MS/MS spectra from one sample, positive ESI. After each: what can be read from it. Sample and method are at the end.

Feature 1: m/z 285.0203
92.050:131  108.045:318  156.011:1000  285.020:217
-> Sulfachloropyridazine, C10H9ClN4O2S, [M+H]+, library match (level 2). SMILES Nc1ccc(S(=O)(=O)Nc2ccc(Cl)nn2)cc1. Compound class: Benzene and substituted derivatives. Eluted at 5.9 min.
Peak assignments: 92.050: C6H6N+ from *c1ccc(N)cc1 | 108.045: C6H6NO+ | 156.011: C6H6NO2S+ from *S(=O)(=O)c1ccc(N)cc1 | 285.020: C10H10ClN4O2S+ (precursor)

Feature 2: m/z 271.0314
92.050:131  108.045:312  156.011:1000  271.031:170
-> sulfamethizole, C9H10N4O2S2, [M+H]+, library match (level 2). SMILES S(=O)(=O)(Nc1nnc(C)s1)c1ccc(N)cc1 A positional isomer or stereoisomer could give the same spectrum. Belongs to Benzene and substituted derivatives. Eluted at 5.4 min.
Peak assignments: 92.050: C6H6N+ from *c1ccc(N)cc1 | 108.045: C6H6NO+ | 156.011: C6H6NO2S+ from *S(=O)(=O)c1ccc(N)cc1 | 271.031: C9H11N4O2S2+ (precursor)

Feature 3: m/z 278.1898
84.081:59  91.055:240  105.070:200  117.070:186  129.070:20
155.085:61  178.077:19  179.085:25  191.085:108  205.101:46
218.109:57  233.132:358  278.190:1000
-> Amitriptyline, C20H23N, [M+H]+, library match (level 2). SMILES CN(C)CCC=C1c2ccccc2CCc2ccccc21 No standard was run, so an isomer is possible. Compound class: Benzenoids / Dibenzocycloheptenes. Eluted at 6.4 min.
Peak assignments: 84.081: C5H10N+ | 91.055: C7H7+ benzyl/tropylium | 105.070: C8H9+ | 117.070: C9H9+ | 129.070: C10H9+ | 155.085: C12H11+ | 179.085: C14H11+ (C6H13N lost) | 191.085: C15H11+ (C5H13N lost) | 205.101: C16H13+ from *C=C1c2ccccc2CCc2ccccc21 | 218.109: C17H14+• | 233.132: C18H17+ (C2H7N lost) | 278.190: C20H24N+ (precursor)

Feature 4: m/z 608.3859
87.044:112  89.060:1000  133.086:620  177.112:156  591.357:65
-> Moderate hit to HO-PEG13-OH, OCCOCCOCCOCCOCCOCCOCCOCCOCCOCCOCCOCCOCCO; C26H54O14 as [M+NH4]+. The formula is firmer than the structure. Eluted at 5.1 min.
Peak assignments: 87.044: C4H7O2+ | 89.060: C4H9O2+ | 133.086: C6H13O3+ | 177.112: C8H17O4+

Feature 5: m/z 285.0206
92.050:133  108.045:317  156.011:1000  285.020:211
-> Neutral formula C10H9ClN4O2S ([M+H]+); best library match Sulfachloropyridazine, SMILES c1(Cl)ccc(NS(=O)(=O)c2ccc(N)cc2)nn1. No standard was run, so an isomer is possible. (Benzene and substituted derivatives). Eluted at 6.0 min.
Peak assignments: 92.050: C6H6N+ from *c1ccc(N)cc1 | 108.045: C6H6NO+ | 156.011: C6H6NO2S+ from *S(=O)(=O)c1ccc(N)cc1 | 285.020: C10H10ClN4O2S+ (precursor)

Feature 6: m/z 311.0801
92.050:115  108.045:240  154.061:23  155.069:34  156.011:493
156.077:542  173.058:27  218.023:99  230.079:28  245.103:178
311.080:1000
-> Level 2: Sulfadimethoxine | C12H14N4O4S | [M+H]+ | COc1cc(NS(=O)(=O)c2ccc(N)cc2)nc(OC)n1. Belongs to Benzene and substituted derivatives. Eluted at 6.2 min.
Peak assignments: 92.050: C6H6N+ from *c1ccc(N)cc1 | 108.045: C6H6NO+ | 154.061: C6H8N3O2+ from *Nc1cc(OC)nc(OC)n1 | 156.011: C6H6NO2S+ from *S(=O)(=O)c1ccc(N)cc1 | 156.077: C6H10N3O2+ from *Nc1cc(OC)nc(OC)n1 | 218.023: C6H8N3O4S+ from *S(=O)(=O)Nc1cc(OC)nc(OC)n1 | 245.103: C12H13N4O2+ (H2O2S lost) | 311.080: C12H15N4O4S+ (precursor)

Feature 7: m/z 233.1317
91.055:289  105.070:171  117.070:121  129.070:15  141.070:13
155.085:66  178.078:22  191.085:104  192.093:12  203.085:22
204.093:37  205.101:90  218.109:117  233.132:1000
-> The ion is C18H17+. Eluted at 6.2 min.
Peak assignments: 91.055: C7H7+ | 105.070: C8H9+ | 117.070: C9H9+ | 129.070: C10H9+ | 141.070: C11H9+ (C7H8 lost) | 155.085: C12H11+ (C6H6 lost) | 191.085: C15H11+ (C3H6 lost) | 203.085: C16H11+ (C2H6 lost) | 204.093: C16H12+• | 205.101: C16H13+ (C2H4 lost) | 218.109: C17H14+• | 233.132: C18H17+ (precursor)

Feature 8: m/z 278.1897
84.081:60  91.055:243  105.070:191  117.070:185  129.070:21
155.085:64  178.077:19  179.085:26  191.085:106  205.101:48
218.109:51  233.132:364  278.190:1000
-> Neutral formula C20H23N ([M+H]+); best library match Amitriptyline, SMILES C(CCN(C)C)=C1c2ccccc2CCc2ccccc21. A positional isomer or stereoisomer could give the same spectrum. Compound class: Benzenoids / Dibenzocycloheptenes. Eluted at 6.3 min.
Peak assignments: 84.081: C5H10N+ | 91.055: C7H7+ benzyl/tropylium | 105.070: C8H9+ | 117.070: C9H9+ | 129.070: C10H9+ | 155.085: C12H11+ | 179.085: C14H11+ (C6H13N lost) | 191.085: C15H11+ (C5H13N lost) | 205.101: C16H13+ from *C=C1c2ccccc2CCc2ccccc21 | 218.109: C17H14+• | 233.132: C18H17+ (C2H7N lost) | 278.190: C20H24N+ (precursor)

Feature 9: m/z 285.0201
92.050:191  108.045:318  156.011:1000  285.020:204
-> Sulfachloropyridazine, C10H9ClN4O2S, [M+H]+, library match (level 2). SMILES c1cc(S(=O)(=O)Nc2ccc(Cl)nn2)ccc1N. Belongs to Benzene and substituted derivatives. Eluted at 5.5 min.
Peak assignments: 92.050: C6H6N+ from *c1ccc(N)cc1 | 108.045: C6H6NO+ | 156.011: C6H6NO2S+ from *S(=O)(=O)c1ccc(N)cc1 | 285.020: C10H10ClN4O2S+ (precursor)

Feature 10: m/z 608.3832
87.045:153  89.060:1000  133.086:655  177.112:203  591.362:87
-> Tentative: HO-PEG13-OH (C26H54O14, [M+NH4]+), OCCOCCOCCOCCOCCOCCOCCOCCOCCOCCOCCOCCOCCO, or a close isomer. Eluted at 5.1 min.
Peak assignments: 87.045: C4H7O2+ | 89.060: C4H9O2+ | 133.086: C6H13O3+ | 177.112: C8H17O4+

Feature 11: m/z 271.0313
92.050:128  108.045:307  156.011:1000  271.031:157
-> Level 2: sulfamethizole | C9H10N4O2S2 | [M+H]+ | Cc1nnc(NS(=O)(=O)c2ccc(N)cc2)s1. Belongs to Benzenoids / Benzene and substituted derivatives. Eluted at 5.3 min.
Peak assignments: 92.050: C6H6N+ from *c1ccc(N)cc1 | 108.045: C6H6NO+ | 156.011: C6H6NO2S+ from *S(=O)(=O)c1ccc(N)cc1 | 271.031: C9H11N4O2S2+ (precursor)

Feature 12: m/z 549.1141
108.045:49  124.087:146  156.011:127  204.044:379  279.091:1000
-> Unassigned. Eluted at 5.1 min.

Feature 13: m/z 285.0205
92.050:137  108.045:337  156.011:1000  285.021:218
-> Neutral formula C10H9ClN4O2S ([M+H]+); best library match Sulfachloropyridazine, SMILES Nc1ccc(S(=O)(=O)Nc2ccc(Cl)nn2)cc1. Class: Benzenoids / Benzene and substituted derivatives. Eluted at 5.9 min.
Peak assignments: 92.050: C6H6N+ from *c1ccc(N)cc1 | 108.045: C6H6NO+ | 156.011: C6H6NO2S+ from *S(=O)(=O)c1ccc(N)cc1 | 285.021: C10H10ClN4O2S+ (precursor)

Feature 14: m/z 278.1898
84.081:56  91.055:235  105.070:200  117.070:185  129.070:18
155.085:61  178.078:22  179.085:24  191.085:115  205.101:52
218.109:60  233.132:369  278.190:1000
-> Amitriptyline, C20H23N, [M+H]+, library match (level 2). SMILES CN(C)CCC=C1c2ccccc2CCc2ccccc21. Compound class: Benzenoids / Dibenzocycloheptenes. Eluted at 6.4 min.
Peak assignments: 84.081: C5H10N+ | 91.055: C7H7+ benzyl/tropylium | 105.070: C8H9+ | 117.070: C9H9+ | 129.070: C10H9+ | 155.085: C12H11+ | 179.085: C14H11+ (C6H13N lost) | 191.085: C15H11+ (C5H13N lost) | 205.101: C16H13+ from *C=C1c2ccccc2CCc2ccccc21 | 218.109: C17H14+• | 233.132: C18H17+ (C2H7N lost) | 278.190: C20H24N+ (precursor)

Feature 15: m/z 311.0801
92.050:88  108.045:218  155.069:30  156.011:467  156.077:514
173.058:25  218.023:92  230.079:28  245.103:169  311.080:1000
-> C12H14N4O4S, seen as [M+H]+. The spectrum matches Sulfadimethoxine, COc1cc(NS(=O)(=O)c2ccc(N)cc2)nc(OC)n1 (MSI level 2). No standard was run, so an isomer is possible. (Benzenoids > Benzene and substituted derivatives). Eluted at 6.5 min.
Peak assignments: 92.050: C6H6N+ from *c1ccc(N)cc1 | 108.045: C6H6NO+ | 156.011: C6H6NO2S+ from *S(=O)(=O)c1ccc(N)cc1 | 156.077: C6H10N3O2+ from *Nc1cc(OC)nc(OC)n1 | 218.023: C6H8N3O4S+ from *S(=O)(=O)Nc1cc(OC)nc(OC)n1 | 245.103: C12H13N4O2+ (H2O2S lost) | 311.080: C12H15N4O4S+ (precursor)

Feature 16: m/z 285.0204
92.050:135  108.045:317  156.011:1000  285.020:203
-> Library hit: Sulfachloropyridazine; C10H9ClN4O2S; [M+H]+; Nc1ccc(S(=O)(=O)Nc2ccc(Cl)nn2)cc1. Class: Benzenoids > Benzene and substituted derivatives. Eluted at 5.8 min.
Peak assignments: 92.050: C6H6N+ from *c1ccc(N)cc1 | 108.045: C6H6NO+ | 156.011: C6H6NO2S+ from *S(=O)(=O)c1ccc(N)cc1 | 285.020: C10H10ClN4O2S+ (precursor)

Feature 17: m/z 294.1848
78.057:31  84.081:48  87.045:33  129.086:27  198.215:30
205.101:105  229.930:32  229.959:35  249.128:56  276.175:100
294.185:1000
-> The ion is C20H24NO+. Eluted at 6.1 min.
Structure candidates, most likely first: E-10-Hydroxyamitriptyline, CN(C)CCC=C1c2ccccc2CC(O)c2ccccc21 as [M+H]+ (0.45) | CN(C)CCCC1(O)c2ccccc2C=Cc2ccccc21 as [M+H]+ (0.04) | CN(C)CCCC1(O)c2ccccc2CC(O)c2ccccc21 as [M+H-H2O]+ (in silico) (0.03) | other (0.48)
Peak assignments: 84.081: C5H10N+ | 205.101: C16H13+ (C4H11NO lost) | 249.128: C18H17O+ (C2H7N lost) | 276.175: C20H22N+ (H2O lost) | 294.185: C20H24NO+ (precursor)

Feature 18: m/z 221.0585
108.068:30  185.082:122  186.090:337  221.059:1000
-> C10H10ClN4+; most likely C10H9ClN4 as [M+H]+. No structure assigned. Eluted at 5.5 min.
Structure candidates for C10H9ClN4 [M+H]+, most likely first: 4-N-(6-chloropyridazin-3-yl)benzene-1,4-diamine, Nc1ccc(Nc2ccc(Cl)nn2)cc1 (0.16) | 4-N-(5-chloropyrimidin-2-yl)benzene-1,4-diamine, Nc1ccc(Nc2ncc(Cl)cn2)cc1 (0.04) | Nc1ccc(Nc2nccc(Cl)n2)cc1 (in silico) (0.03) | other (0.77)
Peak assignments: 185.082: C10H9N4+ (HCl lost) | 186.090: C10H10N4+• | 221.059: C10H10ClN4+ (precursor)

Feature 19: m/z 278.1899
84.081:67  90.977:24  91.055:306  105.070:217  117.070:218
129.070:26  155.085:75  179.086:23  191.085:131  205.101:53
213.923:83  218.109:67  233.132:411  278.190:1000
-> Amitriptyline, C20H23N, [M+H]+, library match (level 2). SMILES CN(C)CCC=C1c2ccccc2CCc2ccccc21. (Dibenzocycloheptenes). Eluted at 6.1 min.
Peak assignments: 84.081: C5H10N+ | 91.055: C7H7+ benzyl/tropylium | 105.070: C8H9+ | 117.070: C9H9+ | 129.070: C10H9+ | 155.085: C12H11+ | 179.086: C14H11+ (C6H13N lost) | 191.085: C15H11+ (C5H13N lost) | 205.101: C16H13+ from *C=C1c2ccccc2CCc2ccccc21 | 218.109: C17H14+• | 233.132: C18H17+ (C2H7N lost) | 278.190: C20H24N+ (precursor)

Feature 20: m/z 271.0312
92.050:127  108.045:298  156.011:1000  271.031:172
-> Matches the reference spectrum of sulfamethizole. Formula C9H10N4O2S2, ion [M+H]+, structure Cc1nnc(NS(=O)(=O)c2ccc(N)cc2)s1. Isomers are not excluded. Compound class: Benzene and substituted derivatives. Eluted at 5.2 min.
Peak assignments: 92.050: C6H6N+ from *c1ccc(N)cc1 | 108.045: C6H6NO+ | 156.011: C6H6NO2S+ from *S(=O)(=O)c1ccc(N)cc1 | 271.031: C9H11N4O2S2+ (precursor)

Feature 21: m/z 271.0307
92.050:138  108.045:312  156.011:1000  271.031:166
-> Level 2: sulfamethizole | C9H10N4O2S2 | [M+H]+ | Cc1nnc(NS(=O)(=O)c2ccc(N)cc2)s1. (Benzenoids > Benzene and substituted derivatives). Eluted at 5.5 min.
Peak assignments: 92.050: C6H6N+ from *c1ccc(N)cc1 | 108.045: C6H6NO+ | 156.011: C6H6NO2S+ from *S(=O)(=O)c1ccc(N)cc1 | 271.031: C9H11N4O2S2+ (precursor)

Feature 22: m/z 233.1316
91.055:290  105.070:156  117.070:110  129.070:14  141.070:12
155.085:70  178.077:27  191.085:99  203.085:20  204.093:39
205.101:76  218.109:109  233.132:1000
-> The ion is C18H17+. May be an in-source fragment. Eluted at 6.3 min.
Peak assignments: 91.055: C7H7+ | 105.070: C8H9+ | 117.070: C9H9+ | 129.070: C10H9+ | 141.070: C11H9+ (C7H8 lost) | 155.085: C12H11+ (C6H6 lost) | 191.085: C15H11+ (C3H6 lost) | 203.085: C16H11+ (C2H6 lost) | 204.093: C16H12+• | 205.101: C16H13+ (C2H4 lost) | 218.109: C17H14+• | 233.132: C18H17+ (precursor)

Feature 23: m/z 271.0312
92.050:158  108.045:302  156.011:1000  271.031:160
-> Neutral formula C9H10N4O2S2 ([M+H]+); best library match sulfamethizole, SMILES Cc1nnc(NS(=O)(=O)c2ccc(N)cc2)s1. No standard was run, so an isomer is possible. Compound class: Benzenoids > Benzene and substituted derivatives. Eluted at 5.1 min.
Peak assignments: 92.050: C6H6N+ from *c1ccc(N)cc1 | 108.045: C6H6NO+ | 156.011: C6H6NO2S+ from *S(=O)(=O)c1ccc(N)cc1 | 271.031: C9H11N4O2S2+ (precursor)

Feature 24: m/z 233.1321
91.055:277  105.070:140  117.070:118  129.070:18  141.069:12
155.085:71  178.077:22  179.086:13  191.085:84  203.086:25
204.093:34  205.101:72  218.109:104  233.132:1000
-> The ion is C18H17+. Eluted at 6.5 min.
Peak assignments: 91.055: C7H7+ | 105.070: C8H9+ | 117.070: C9H9+ | 129.070: C10H9+ | 141.069: C11H9+ (C7H8 lost) | 155.085: C12H11+ (C6H6 lost) | 179.086: C14H11+ (C4H6 lost) | 191.085: C15H11+ (C3H6 lost) | 203.086: C16H11+ (C2H6 lost) | 205.101: C16H13+ (C2H4 lost) | 218.109: C17H14+• | 233.132: C18H17+ (precursor)

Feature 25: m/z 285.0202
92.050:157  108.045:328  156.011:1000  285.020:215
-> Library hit: Sulfachloropyridazine; C10H9ClN4O2S; [M+H]+; O=S(=O)(Nc1ccc(Cl)nn1)c1ccc(N)cc1. Compound class: Benzenoids / Benzene and substituted derivatives. Eluted at 5.6 min.
Peak assignments: 92.050: C6H6N+ from *c1ccc(N)cc1 | 108.045: C6H6NO+ | 156.011: C6H6NO2S+ from *S(=O)(=O)c1ccc(N)cc1 | 285.020: C10H10ClN4O2S+ (precursor)

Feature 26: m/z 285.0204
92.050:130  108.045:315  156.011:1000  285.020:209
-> [M+H]+, C10H9ClN4O2S, Nc1ccc(S(=O)(=O)Nc2ccc(Cl)nn2)cc1, Sulfachloropyridazine [level 2]. Class: Benzenoids > Benzene and substituted derivatives. Eluted at 5.7 min.
Peak assignments: 92.050: C6H6N+ from *c1ccc(N)cc1 | 108.045: C6H6NO+ | 156.011: C6H6NO2S+ from *S(=O)(=O)c1ccc(N)cc1 | 285.020: C10H10ClN4O2S+ (precursor)

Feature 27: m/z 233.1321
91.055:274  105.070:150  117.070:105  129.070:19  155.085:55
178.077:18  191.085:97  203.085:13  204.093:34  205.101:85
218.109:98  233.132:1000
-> The ion is C18H17+. May be an in-source fragment. Eluted at 6.4 min.
Peak assignments: 91.055: C7H7+ | 105.070: C8H9+ | 117.070: C9H9+ | 129.070: C10H9+ | 155.085: C12H11+ (C6H6 lost) | 191.085: C15H11+ (C3H6 lost) | 203.085: C16H11+ (C2H6 lost) | 204.093: C16H12+• | 205.101: C16H13+ (C2H4 lost) | 218.109: C17H14+• | 233.132: C18H17+ (precursor)

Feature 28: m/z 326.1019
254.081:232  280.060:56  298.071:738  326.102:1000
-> C18H16NO5+; most likely C18H15NO5 as [M+H]+. No structure assigned. Eluted at 5.8 min.
Peak assignments: 254.081: C15H12NO3+ (C3H4O2 lost) | 280.060: C16H10NO4+ (C2H6O lost) | 298.071: C16H12NO5+ (C2H4 lost) | 326.102: C18H16NO5+ (precursor)

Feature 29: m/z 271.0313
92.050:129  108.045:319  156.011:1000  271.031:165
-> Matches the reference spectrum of sulfamethizole. Formula C9H10N4O2S2, ion [M+H]+, structure S(=O)(=O)(Nc1nnc(C)s1)c1ccc(N)cc1. A positional isomer or stereoisomer could give the same spectrum. Class: Benzene and substituted derivatives. Eluted at 5.6 min.
Peak assignments: 92.050: C6H6N+ from *c1ccc(N)cc1 | 108.045: C6H6NO+ | 156.011: C6H6NO2S+ from *S(=O)(=O)c1ccc(N)cc1 | 271.031: C9H11N4O2S2+ (precursor)

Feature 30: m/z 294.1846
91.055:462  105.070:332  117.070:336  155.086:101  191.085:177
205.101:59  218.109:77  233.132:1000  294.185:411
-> The ion is C20H24NO+. Likely class: Dibenzocycloheptenes. Eluted at 6.4 min.
Peak assignments: 91.055: C7H7+ | 105.070: C8H9+ | 117.070: C9H9+ | 155.086: C12H11+ | 191.085: C15H11+ | 205.101: C16H13+ (C4H11NO lost) | 233.132: C18H17+ (C2H7NO lost) | 294.185: C20H24NO+ (precursor)

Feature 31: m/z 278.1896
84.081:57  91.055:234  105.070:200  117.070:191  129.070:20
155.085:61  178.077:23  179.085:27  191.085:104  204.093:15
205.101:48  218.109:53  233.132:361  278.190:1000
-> C20H23N, seen as [M+H]+. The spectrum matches Amitriptyline, CN(C)CCC=C1c2ccccc2CCc2ccccc21 (MSI level 2). Belongs to Benzenoids / Dibenzocycloheptenes. Eluted at 6.2 min.
Peak assignments: 84.081: C5H10N+ | 91.055: C7H7+ benzyl/tropylium | 105.070: C8H9+ | 117.070: C9H9+ | 129.070: C10H9+ | 155.085: C12H11+ | 179.085: C14H11+ (C6H13N lost) | 191.085: C15H11+ (C5H13N lost) | 205.101: C16H13+ from *C=C1c2ccccc2CCc2ccccc21 | 218.109: C17H14+• | 233.132: C18H17+ (C2H7N lost) | 278.190: C20H24N+ (precursor)

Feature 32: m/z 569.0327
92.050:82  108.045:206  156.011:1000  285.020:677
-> The ion is C20H19Cl2N8O4S2+. Likely class: Benzene and substituted derivatives. Eluted at 5.5 min.
Peak assignments: 92.050: C6H6N+ | 108.045: C6H6NO+

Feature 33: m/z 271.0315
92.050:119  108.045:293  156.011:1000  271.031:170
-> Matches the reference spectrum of sulfamethizole. Formula C9H10N4O2S2, ion [M+H]+, structure Cc1nnc(NS(=O)(=O)c2ccc(N)cc2)s1. Compound class: Benzene and substituted derivatives. Eluted at 5.7 min.
Peak assignments: 92.050: C6H6N+ from *c1ccc(N)cc1 | 108.045: C6H6NO+ | 156.011: C6H6NO2S+ from *S(=O)(=O)c1ccc(N)cc1 | 271.031: C9H11N4O2S2+ (precursor)

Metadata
Acquired on: Q Exactive
Run type: pooled QC
Study: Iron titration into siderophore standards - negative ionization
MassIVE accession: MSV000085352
